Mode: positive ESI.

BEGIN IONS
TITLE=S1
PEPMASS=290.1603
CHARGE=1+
85.0287 100 C4H5O2+
129.0543 43 C6H9O3+
101.0601 42 C5H9O2+
213.0763 40 C10H13O5+ (C3H11NO lost)
290.1614 36 C13H24NO6+ (precursor)
144.1012 28 C7H14NO2+
111.0436 27 C6H7O2+
231.0858 16 C10H15O6+ (C3H9N lost)
214.0884 14
83.0504 9
229.1102 8
84.0824 8
125.0235 8 C6H5O3+
127.0401 8 C6H7O3+
288.1279 6
137.0611 6
230.1148 6
230.0842 6
END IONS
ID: Level 3: CAR 6:1;O2 | C13H23NO6 | [M+H]+. Observed at 0.6 min.

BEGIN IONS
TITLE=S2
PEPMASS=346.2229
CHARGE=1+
85.0286 100 C4H5O2+
344.2437 47
123.1173 24 C9H15+
346.2219 20 C17H32NO6+ (precursor)
139.1110 17 C9H15O+
203.1286 16 C10H19O4+
144.1017 16 C7H14NO2+
95.0844 14
185.1171 13 C10H17O3+
147.1158 12
267.1572 11
121.1018 10 C9H13+
81.0696 7 C6H9+
241.1430 6 C13H21O4+
169.0865 6 C9H13O3+
131.0853 6 C10H11+
153.1290 6
119.0843 5
END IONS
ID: Level 3: CAR 10:1;O2 | C17H31NO6 | [M+H]+. Observed at 3.4 min.

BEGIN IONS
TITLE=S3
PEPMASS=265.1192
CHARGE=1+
130.0501 100 C5H8NO3+ from *C(CCC(N)=O)C(=O)O
84.0448 45 C4H6NO+
91.0546 43 C7H7+ benzyl/tropylium
136.0759 13 C8H10NO+ from *NC(=O)Cc1ccccc1
147.0766 6 C5H11N2O3+ from *NC(CCC(N)=O)C(=O)O
131.0530 5
129.0663 5 C5H9N2O2+
83.0610 4 C4H7N2+
92.0579 4
85.0481 2
END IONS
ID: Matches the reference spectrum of Phenylacetylglutamine. Formula C13H16N2O4, ion [M+H]+, structure C(CC(NC(=O)Cc1ccccc1)C(=O)O)C(N)=O. (Carboxylic acids and derivatives). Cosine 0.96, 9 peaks. Observed at 1.4 min.

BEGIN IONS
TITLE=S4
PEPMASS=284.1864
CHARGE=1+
85.0287 100 C4H5O2+
95.0855 16 C7H11+
144.1017 15 C7H14NO2+
284.1850 13 C15H26NO4+ (precursor)
225.1118 8 C12H17O4+ (C3H9N lost)
197.0822 8
123.0803 6 C8H11O+
183.1149 5
169.0992 5
86.0326 4
81.0702 4 C6H9+
145.1021 4
93.0695 3
159.1162 3
155.0858 3
143.0876 3
157.1005 3
239.1788 3
END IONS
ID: CAR 8:2, C15H25NO4, [M+H]+; acylcarnitine by its class-specific fragments. Observed at 3.2 min.

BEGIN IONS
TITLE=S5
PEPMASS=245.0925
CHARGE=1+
170.0603 100 C11H8NO+ (C2H5NO2 lost)
115.0542 24 C9H7+
142.0652 20 C10H8N+
171.0635 10
116.0576 3
143.0686 2
END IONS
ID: Ion C13H13N2O3+, likely [M+H]+ of C13H12N2O3; structure open. Class: Carboxylic acids and derivatives. Observed at 3.3 min.
Possible structures for C13H12N2O3 [M+H]+ (probability): Indolyl-3-acryloylglycine, O=C(O)CNC(=O)C=Cc1c[nH]c2ccccc12 (30%) | 2-[3-(1H-indol-2-yl)prop-2-enoylamino]acetic acid, O=C(O)CNC(=O)C=Cc1cc2ccccc2[nH]1 (18%) | not listed (52%)

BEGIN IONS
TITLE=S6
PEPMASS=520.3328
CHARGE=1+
133.0854 100 C6H13O3+
89.0603 92 C4H9O2+
177.1124 40 C8H17O4+
503.3062 16 C22H47O12+ (NH3 lost)
199.0229 9
90.0627 8
87.0448 8 C4H7O2+
134.0880 7
267.1223 6
197.0786 6
221.1393 5 C10H21O5+
415.2545 4
131.0699 4 C6H11O3+
178.1164 4
323.1553 4
343.1877 4
344.1455 3
283.1753 3
END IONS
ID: C22H46O12, [M+NH4]+: undecaethylene glycol or an isomer (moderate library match). OCCOCCOCCOCCOCCOCCOCCOCCOCCOCCOCCO. Class: Organic oxygen compounds > Organooxygen compounds. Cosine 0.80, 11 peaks. Observed at 3.2 min.

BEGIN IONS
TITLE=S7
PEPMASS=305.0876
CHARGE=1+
129.0547 100 C6H9O3+
141.0190 24 C6H5O4+
101.0601 13 C5H9O2+
95.0132 11 C5H3O2+
113.0238 9 C5H5O3+
85.0289 9 C4H5O2+
130.0577 8
127.0748 5 C7H11O2+
127.0399 4 C6H7O3+
126.0535 4
132.1008 4
136.0640 4
111.0456 3
127.0572 3
86.0987 2
97.0298 2
END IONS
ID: Ion C12H17O9+, likely [M+H]+ of C12H16O9; structure open. Class: Organooxygen compounds. Observed at 0.6 min.
Possible structures for C12H16O9 [M+H]+ (probability): CC1=C(OC2OC(C(=O)O)C(O)C(O)C2O)C(=O)C(C)O1 (in silico) (16%) | not listed (84%)

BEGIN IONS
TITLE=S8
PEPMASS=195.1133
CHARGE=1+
149.1075 100 C9H13N2+ (CH2O2 lost)
123.0913 25 C7H11N2+ (C3H4O2 lost)
122.0830 15 C7H10N2+•
150.1102 12
121.0767 9 C7H9N2+ (C3H6O2 lost)
135.0930 7
136.0983 5
107.0605 4 C6H7N2+ (C4H8O2 lost)
139.0873 4 C7H11N2O+ (C3H4O lost)
195.1124 4 C10H15N2O2+ (precursor)
80.0495 2
133.0781 2
105.0339 2
END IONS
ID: Ion C10H15N2O2+, likely [M+H]+ of C10H14N2O2; structure open. Class: Diazines. Observed at 2.7 min.
Possible structures for C10H14N2O2 [M+H]+ (probability): 4-(5,6-dimethylpyrazin-2-yl)butanoic acid, Cc1ncc(CCCC(=O)O)nc1C (10%) | Cc1cnc(C)c(CCCC(=O)O)n1 (in silico) (7%) | Cc1cnc(CCCC(=O)O)c(C)n1 (in silico) (4%) | not listed (79%)

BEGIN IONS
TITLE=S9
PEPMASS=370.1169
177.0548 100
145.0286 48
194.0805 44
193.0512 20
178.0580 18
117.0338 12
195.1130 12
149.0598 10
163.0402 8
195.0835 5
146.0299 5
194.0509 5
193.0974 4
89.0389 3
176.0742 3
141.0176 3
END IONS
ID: Unknown. Observed at 2.1 min.

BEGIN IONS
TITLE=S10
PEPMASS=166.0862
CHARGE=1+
120.0810 100 C8H10N+ (CH2O2 lost)
103.0544 87 C8H7+ (CH5NO2 lost)
110.0352 22
124.0499 14
121.0838 11
91.0544 9 C7H7+ (C2H5NO2 lost)
105.0449 9
104.0567 7
93.0707 6 C7H9+ (C2H3NO2 lost)
77.0388 6
95.0488 5 C6H7O+ (C3H5NO lost)
79.0547 4 C6H7+ (C3H5NO2 lost)
149.0457 3
107.0503 3
95.0124 3
119.0726 3
150.0342 2
118.0653 2 C8H8N+ (CH4O2 lost)
END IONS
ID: Level 3: C9H11NO2 | [M+H]+ | Phenylalanine or isomer | NC(Cc1ccccc1)C(=O)O. Belongs to Organic acids and derivatives / Carboxylic acids and derivatives. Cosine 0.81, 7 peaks. Observed at 0.4 min.

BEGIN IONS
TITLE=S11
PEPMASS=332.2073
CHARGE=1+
85.0288 100 C4H5O2+
332.2083 50 C16H30NO6+ (precursor)
171.1027 45 C9H15O3+
125.0962 43 C8H13O+
189.1137 32
125.0231 30 C6H5O3+
209.0453 27
97.1023 22 C7H13+
144.1013 15 C7H14NO2+
255.1201 14
273.1332 13 C13H21O6+ (C3H9N lost)
142.1234 10 C8H16NO+
153.0925 10
109.0989 8
137.0594 7 C8H9O2+
107.0849 6 C8H11+
105.0345 6 C7H5O+
227.1311 6
END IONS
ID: Fragments are those of a acylcarnitine. Mass fits CAR 9:1;O2, C16H29NO6, as [M+H]+. Only the carbons, unsaturation and extra oxygens of the chain are known. Observed at 3.0 min.

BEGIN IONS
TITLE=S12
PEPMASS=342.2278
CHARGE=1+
342.2282 100 C18H32NO5+ (precursor)
85.0287 91 C4H5O2+
169.0859 89 C9H13O3+
163.1115 42 C11H15O+
95.0854 41 C7H11+
121.1013 39 C9H13+
145.1024 36 C11H13+
144.1021 30 C7H14NO2+
139.1113 30 C9H15O+
135.1179 30 C10H15+
93.0699 19 C7H9+
181.1248 15
123.0792 12
153.1264 11
107.0863 10 C8H11+
81.0690 6
109.1009 6 C8H13+
122.1050 6
END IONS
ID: Lipid: CAR 11:2;O (C18H31NO5, [M+H]+). Observed at 3.4 min.

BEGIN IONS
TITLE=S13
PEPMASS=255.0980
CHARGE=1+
130.0495 100 C5H8NO3+
148.1121 49 C10H14N+
121.0290 47 C7H5O2+
84.0447 46 C4H6NO+
81.0339 19 C5H5O+
126.0551 16 C6H8NO2+
109.0270 15
197.0674 12
175.1233 11
133.0872 9
140.0463 8
146.0956 8
150.0926 6
129.0676 6
132.0820 6 C9H10N+
94.0642 6
134.0972 6 C9H12N+
120.0804 6 C8H10N+
END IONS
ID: The ion is C11H15N2O5+. Class: Carboxylic acids and derivatives. Observed at 0.6 min.

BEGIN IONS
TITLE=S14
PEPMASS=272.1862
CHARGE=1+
85.0286 100 C4H5O2+
272.1855 21 C14H26NO4+ (precursor)
213.1108 15
144.1013 11 C7H14NO2+
83.0869 7
129.0910 5 C7H13O2+
226.0874 5
177.1365 4
109.0647 4 C7H9O+
137.0578 4
212.0972 4
210.0909 3
135.0799 3
215.0716 3
95.0849 3
117.0708 3
226.1246 3
151.0742 3
END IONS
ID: [M+H]+ of CAR 7:1, C14H25NO4 (rule-based lipid annotation). Observed at 2.9 min.

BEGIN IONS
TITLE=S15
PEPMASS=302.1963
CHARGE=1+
85.0283 100 C4H5O2+
302.1972 79 C15H28NO5+ (precursor)
161.0971 73 C11H13O+
119.0859 50 C9H11+
144.1022 42 C7H14NO2+
116.0713 42 C5H10NO2+
86.0959 32 C5H12N+
147.0809 32 C10H11O+
158.1174 32 C8H16NO2+
105.0699 26 C8H9+
99.0802 24 C6H11O+
143.0854 24 C11H11+
189.0921 21 C12H13O2+
91.0556 20
133.1024 16
129.0717 16
121.0648 14 C8H9O+
117.0692 14 C9H9+
END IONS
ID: CAR 8:1;O, C15H27NO5, [M+H]+; acylcarnitine by its class-specific fragments. Observed at 3.3 min.

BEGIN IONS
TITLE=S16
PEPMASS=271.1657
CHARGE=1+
130.0499 100 C5H8NO3+
84.0448 47 C4H6NO+
147.0765 14 C5H11N2O3+
125.0961 8 C8H13O+
129.0659 8 C5H9N2O2+
131.0531 6
97.1015 5 C7H13+
101.0709 5 C4H9N2O+
83.0606 4 C4H7N2+
142.1223 4 C8H16NO+
85.0475 3
102.0546 2
83.0854 2
180.1389 2
END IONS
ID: Ion C13H23N2O4+, likely [M+H]+ of C13H22N2O4; structure open. Class: Carboxylic acids and derivatives. Observed at 3.4 min.

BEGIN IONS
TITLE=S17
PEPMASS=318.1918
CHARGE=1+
85.0287 100 C4H5O2+
157.0866 82 C8H13O3+
139.0756 48 C8H11O2+
318.1908 44 C15H28NO6+ (precursor)
83.0853 24 C6H11+
111.0811 23 C7H11O+
175.0976 19 C8H15O4+
241.1072 17 C12H17O5+ (C3H11NO lost)
141.0912 17 C8H13O2+
144.1021 14 C7H14NO2+
259.1184 14 C12H19O6+ (C3H9N lost)
121.0637 9
95.0858 7 C7H11+
125.0226 6 C6H5O3+
158.0884 5
129.0874 5
93.0706 5 C7H9+
213.1148 4
END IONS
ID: acylcarnitine; CAR 8:1;O2; C15H27NO6; [M+H]+. Observed at 2.5 min.

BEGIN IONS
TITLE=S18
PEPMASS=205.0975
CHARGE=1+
118.0651 100 C8H8N+ from *c1c[nH]c2ccccc12
146.0604 87 C9H8NO+ (C2H5NO lost)
143.0728 46 C10H9N+•
144.0805 45 C10H10N+ (CH3NO2 lost)
132.0807 28 C9H10N+ from *Cc1c[nH]c2ccccc12
142.0651 24 C10H8N+ (CH5NO2 lost)
115.0544 19 C9H7+ (C2H6N2O2 lost)
170.0603 17 C11H8NO+ (H2O + NH3 lost)
159.0927 16 C10H11N2+ tryptophan immonium
130.0651 15 C9H8N+ indolylmethyl (quinolinium)
188.0707 14 C11H10NO2+ (NH3 lost)
117.0594 11
119.0684 9
147.0629 8
91.0544 6 C7H7+
160.0769 4
145.0819 3
155.0612 3
END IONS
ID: [M+H]+ of Tryptophan (C11H12N2O2); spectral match. NC(Cc1c[nH]c2ccccc12)C(=O)O. Belongs to Indoles and derivatives. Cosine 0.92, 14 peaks. Observed at 1.0 min.

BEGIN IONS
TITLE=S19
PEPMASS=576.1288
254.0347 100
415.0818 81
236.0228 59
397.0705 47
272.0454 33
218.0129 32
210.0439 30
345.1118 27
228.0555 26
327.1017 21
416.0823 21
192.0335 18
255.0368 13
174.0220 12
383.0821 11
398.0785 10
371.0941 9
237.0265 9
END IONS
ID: Unknown. Observed at 1.3 min.

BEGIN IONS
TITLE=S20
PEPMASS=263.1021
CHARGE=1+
157.0761 100 C10H9N2+
158.0603 81 C10H8NO+
130.0655 80 C9H8N+
175.0873 64 C10H11N2O+ (C3H4O3 lost)
132.0444 34 C8H6NO+
85.0279 31 C4H5O2+
120.0803 21 C8H10N+
91.0544 13 C7H7+
105.0339 13 C7H5O+
203.0813 9 C11H11N2O2+ (C2H4O2 lost)
221.0896 9
159.0636 9
116.0710 7 C5H10NO2+
176.0863 7
147.0901 6
131.0697 6
93.0721 5
103.0540 4 C8H7+
END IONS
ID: Ion C13H15N2O4+, likely [M+H]+ of C13H14N2O4; structure open. Observed at 2.1 min.
Possible structures for C13H14N2O4 [M+H]+ (probability): 2-acetamido-3-(2-oxo-1,3-dihydroindol-3-yl)propanoic acid, CC(=O)NC(CC1C(=O)Nc2ccccc21)C(=O)O (30%) | CC(=O)N1C(C(=O)O)CC2(O)c3ccccc3NC12 (15%) | not listed (55%)

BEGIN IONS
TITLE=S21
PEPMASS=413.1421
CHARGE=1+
136.0618 100 C5H6N5+ protonated adenine
162.0413 72 C6H4N5O+
281.0986 25
137.0636 9
163.0442 7
120.0653 4 C4H10NO3+ from *NC(C(=O)O)C(C)O
282.1017 3
END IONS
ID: Neutral formula C15H20N6O8 ([M+H]+); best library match N6-Threonylcarbamoyladenosine, SMILES CC(O)C(NC(=O)Nc1ncnc2c1ncn2C1OC(CO)C(O)C1O)C(=O)O. Class: Purine nucleosides. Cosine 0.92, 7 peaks. Observed at 2.2 min.

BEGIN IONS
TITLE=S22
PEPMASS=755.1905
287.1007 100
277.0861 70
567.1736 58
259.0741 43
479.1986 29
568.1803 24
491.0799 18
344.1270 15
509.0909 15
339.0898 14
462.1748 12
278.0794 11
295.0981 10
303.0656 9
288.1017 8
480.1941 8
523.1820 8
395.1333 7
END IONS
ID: Unassigned. Observed at 1.6 min.

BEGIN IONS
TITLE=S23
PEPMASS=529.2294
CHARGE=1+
130.0500 100 C5H8NO3+
265.1190 45 C13H17N2O4+
147.0766 18 C5H11N2O3+
136.0760 13 C8H10NO+
129.0660 13 C5H9N2O2+
248.0933 9 C13H14NO4+
266.1230 7
131.0535 6
247.1078 5 C13H15N2O3+
91.0548 5 C7H7+
84.0449 4 C4H6NO+
219.1137 3
101.0713 2
END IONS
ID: The ion is C26H33N4O8+. Class: Carboxylic acids and derivatives. Observed at 1.4 min.
Possible structures for C13H16N2O4 [2M+H]+ (probability): Phenylacetylglutamine, NC(=O)CCC(NC(=O)Cc1ccccc1)C(=O)O (30%) | not listed (70%)

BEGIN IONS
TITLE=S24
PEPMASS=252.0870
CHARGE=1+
145.0284 100 C9H5O2+
177.0544 65 C10H9O3+ (C2H5NO2 lost)
117.0335 48 C8H5O+
149.0604 28 C9H9O2+
89.0392 10 C7H5+
146.0313 9
134.0356 6
178.0593 5
118.0363 4
135.0427 3
150.0636 3
END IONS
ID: The ion is C12H14NO5+. Observed at 2.6 min.

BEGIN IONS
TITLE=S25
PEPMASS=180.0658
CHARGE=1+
105.0344 100 C7H5O+ (C2H5NO2 lost)
77.0390 30 C6H5+
95.0494 17 C6H7O+ (C3H3NO2 lost)
106.0376 9
END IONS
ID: The ion is C9H10NO3+. Class: Benzene and substituted derivatives. Observed at 1.2 min.

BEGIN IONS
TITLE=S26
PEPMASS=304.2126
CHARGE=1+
85.0289 100 C4H5O2+
304.2130 34 C15H30NO5+ (precursor)
144.1019 18 C7H14NO2+
145.0504 12 C6H9O4+
125.0963 8 C8H13O+
227.1278 7 C12H19O4+ (C3H11NO lost)
97.1008 5 C7H13+
103.0395 4 C4H7O3+
86.0319 4
245.1373 3
146.0606 3
83.0851 3
188.0719 2
END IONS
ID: [M+H]+ of CAR 8:0;O, C15H29NO5 (rule-based lipid annotation). Observed at 3.1 min.

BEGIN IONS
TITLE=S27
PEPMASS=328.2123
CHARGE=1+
139.1125 100 C9H15O+
167.1068 85 C10H15O2+
85.0290 64 C4H5O2+
328.2115 53 C17H30NO5+ (precursor)
107.0858 25 C8H11+
123.1171 25 C9H15+
137.0596 20 C8H9O2+
105.0701 20 C8H9+
326.1982 16
144.1015 15 C7H14NO2+
123.0808 14 C8H11O+
149.0977 13
157.0503 13 C7H9O4+
175.0762 13 C11H11O2+
269.1387 12 C14H21O5+ (C3H9N lost)
119.0888 12
121.1014 11 C9H13+
140.1138 11
END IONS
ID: Lipid: CAR 10:2;O (C17H29NO5, [M+H]+). Observed at 3.3 min.

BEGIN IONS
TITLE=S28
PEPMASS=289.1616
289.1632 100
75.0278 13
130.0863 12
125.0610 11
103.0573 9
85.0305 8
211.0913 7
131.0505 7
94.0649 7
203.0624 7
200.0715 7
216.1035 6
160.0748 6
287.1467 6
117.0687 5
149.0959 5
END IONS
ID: Not annotated. Observed at 2.6 min.

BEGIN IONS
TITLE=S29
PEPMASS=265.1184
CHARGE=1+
130.0501 100 C5H8NO3+
84.0444 56 C4H6NO+
91.0544 30 C7H7+
157.0756 15
158.0634 15
175.0867 15
136.0763 13 C8H10NO+
85.0292 12
132.0431 11
92.0581 7
129.0661 7 C5H9N2O2+
131.0532 6
147.9850 6
101.0711 5 C4H9N2O+
83.0601 4 C4H7N2+
201.0479 4
120.0806 3
125.0688 3
END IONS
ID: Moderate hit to Phenylacetylglutamine, NC(=O)CCC(NC(=O)Cc1ccccc1)C(=O)O; C13H16N2O4 as [M+H]+. The formula is firmer than the structure. Belongs to Organic acids and derivatives > Carboxylic acids and derivatives. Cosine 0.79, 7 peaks. Observed at 1.9 min.

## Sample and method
Sample origin: Homo sapiens
MS platform: maXis
Treatment: storage in fridge for 24 hours
Material: urine
Study: Urine Storage Study 5.16.22
Accession: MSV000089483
